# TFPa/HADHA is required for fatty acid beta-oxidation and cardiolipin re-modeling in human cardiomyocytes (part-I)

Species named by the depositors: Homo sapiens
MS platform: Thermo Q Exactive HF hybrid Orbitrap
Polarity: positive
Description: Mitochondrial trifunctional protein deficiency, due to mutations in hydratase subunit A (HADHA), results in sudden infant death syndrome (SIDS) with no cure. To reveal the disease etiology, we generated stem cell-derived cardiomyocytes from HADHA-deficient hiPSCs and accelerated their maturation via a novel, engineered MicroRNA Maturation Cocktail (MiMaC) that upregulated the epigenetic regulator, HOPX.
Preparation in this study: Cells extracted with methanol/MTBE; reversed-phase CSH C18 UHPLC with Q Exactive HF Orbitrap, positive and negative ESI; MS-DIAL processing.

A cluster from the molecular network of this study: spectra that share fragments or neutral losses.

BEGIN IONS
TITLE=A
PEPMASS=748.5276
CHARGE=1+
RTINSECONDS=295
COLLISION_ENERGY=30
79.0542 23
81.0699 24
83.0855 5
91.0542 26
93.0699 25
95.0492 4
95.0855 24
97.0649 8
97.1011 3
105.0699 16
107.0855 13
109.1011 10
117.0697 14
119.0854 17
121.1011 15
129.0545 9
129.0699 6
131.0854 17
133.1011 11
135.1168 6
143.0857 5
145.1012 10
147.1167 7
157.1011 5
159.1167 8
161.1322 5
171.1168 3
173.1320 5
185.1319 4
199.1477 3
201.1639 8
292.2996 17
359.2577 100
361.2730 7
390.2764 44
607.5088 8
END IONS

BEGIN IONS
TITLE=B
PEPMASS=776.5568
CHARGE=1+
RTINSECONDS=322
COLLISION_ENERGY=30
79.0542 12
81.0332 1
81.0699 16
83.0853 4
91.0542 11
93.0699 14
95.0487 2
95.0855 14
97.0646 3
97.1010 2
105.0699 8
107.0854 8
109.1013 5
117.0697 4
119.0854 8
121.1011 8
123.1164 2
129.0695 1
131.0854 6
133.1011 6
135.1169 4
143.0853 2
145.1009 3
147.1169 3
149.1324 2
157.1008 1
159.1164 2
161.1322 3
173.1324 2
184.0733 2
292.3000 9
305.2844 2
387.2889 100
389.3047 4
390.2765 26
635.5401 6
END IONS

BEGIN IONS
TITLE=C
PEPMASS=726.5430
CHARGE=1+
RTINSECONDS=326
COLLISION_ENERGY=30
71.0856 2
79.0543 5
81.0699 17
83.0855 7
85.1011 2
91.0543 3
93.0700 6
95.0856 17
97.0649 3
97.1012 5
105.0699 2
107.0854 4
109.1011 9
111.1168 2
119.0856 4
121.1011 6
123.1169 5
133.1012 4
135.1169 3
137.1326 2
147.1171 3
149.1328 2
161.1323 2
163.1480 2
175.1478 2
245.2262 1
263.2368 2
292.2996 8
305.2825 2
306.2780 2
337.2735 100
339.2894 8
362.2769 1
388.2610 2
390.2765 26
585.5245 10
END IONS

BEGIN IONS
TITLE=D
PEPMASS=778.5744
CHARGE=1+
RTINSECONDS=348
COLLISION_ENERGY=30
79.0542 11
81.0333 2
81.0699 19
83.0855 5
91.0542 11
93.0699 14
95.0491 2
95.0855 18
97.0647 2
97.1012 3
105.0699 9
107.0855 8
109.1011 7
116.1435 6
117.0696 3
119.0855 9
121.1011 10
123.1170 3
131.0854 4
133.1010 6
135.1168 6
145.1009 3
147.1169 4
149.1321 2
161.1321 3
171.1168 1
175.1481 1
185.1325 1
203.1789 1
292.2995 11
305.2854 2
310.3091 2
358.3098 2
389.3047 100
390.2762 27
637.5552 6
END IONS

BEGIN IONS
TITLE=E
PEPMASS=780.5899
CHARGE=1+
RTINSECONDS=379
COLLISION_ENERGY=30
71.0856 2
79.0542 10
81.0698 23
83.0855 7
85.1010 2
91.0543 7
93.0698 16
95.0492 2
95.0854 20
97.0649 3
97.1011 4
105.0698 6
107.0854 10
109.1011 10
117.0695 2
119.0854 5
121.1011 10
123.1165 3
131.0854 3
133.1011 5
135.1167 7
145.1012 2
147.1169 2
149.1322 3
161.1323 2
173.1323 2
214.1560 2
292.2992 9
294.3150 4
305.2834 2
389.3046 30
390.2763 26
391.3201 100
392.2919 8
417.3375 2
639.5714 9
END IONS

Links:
D - B: 2.0176 (+H2)
D - A: 30.0467 (+C2H6)
D - C: 52.0314 (+C4H4)
E - D: 2.0155 (+H2)

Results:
D: C45H81NO7P+; most likely C45H80NO7P as [M+H]+. No structure assigned. Class: Glycerophospholipids.
B: Main product ions: 390.2765 C20H41NO4P+, 387.2889 C25H39O3+, 95.0855 C7H11+, 93.0699 C7H9+, 81.0699 C6H9+, 79.0542 C6H7+. C45H79NO7P+; most likely C45H78NO7P as [M+H]+. No structure assigned. Class: Glycerophospholipids.
A: C43H75NO7P+; most likely C43H74NO7P as [M+H]+. No structure assigned. Class: Glycerophospholipids.
C: Assigned ions: 390.2765 C20H41NO4P+, 337.2735 C21H37O3+, 95.0856 C7H11+, 81.0699 C6H9+. C41H77NO7P+; most likely C41H76NO7P as [M+H]+. No structure assigned. Class: Glycerophospholipids.
E: C45H83NO7P+; most likely C45H82NO7P as [M+H]+. No structure assigned. Class: Glycerophospholipids.
